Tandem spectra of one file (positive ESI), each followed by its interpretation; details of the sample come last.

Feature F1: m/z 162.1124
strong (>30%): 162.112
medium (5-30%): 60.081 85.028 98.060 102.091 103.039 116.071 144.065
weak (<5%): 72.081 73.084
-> Ion formula C7H16NO3+; adduct and structure open. Class: Organonitrogen compounds. Eluted at 18 s.
Peak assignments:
  162.112: C7H16NO3+ (precursor)
  116.071: C5H10NO2+ (loss of C2H6O)
  103.039: C4H7O3+ (loss of C3H9N)
  102.091: C5H12NO+ (loss of C2H4O2)
  98.060: C5H8NO+ (loss of C2H8O2)
  85.028: C4H5O2+ (loss of C3H11NO)
  72.081: C4H10N+ (loss of C3H6O3)
  60.081: C3H10N+

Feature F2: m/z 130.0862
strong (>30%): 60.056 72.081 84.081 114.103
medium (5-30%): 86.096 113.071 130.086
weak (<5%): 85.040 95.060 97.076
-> Ion C6H12NO2+, likely [M+H]+ of C6H11NO2; structure open. Eluted at 14 s.
Peak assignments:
  130.086: C6H12NO2+ (precursor)
  86.096: C5H12N+ (loss of CO2)
  84.081: C5H10N+ (loss of CH2O2)
  72.081: C4H10N+ (loss of C2H2O2)

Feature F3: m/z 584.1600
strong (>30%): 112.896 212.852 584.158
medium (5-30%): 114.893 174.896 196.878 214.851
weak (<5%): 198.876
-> No annotation. Eluted at 17 s.

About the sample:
Organism: Homo sapiens
Acquired on: Q Exactive
Time: 16:00 h
Extract: 80% methanol
Material: saliva
Data set: SEED - Saliva Dataset
Accession: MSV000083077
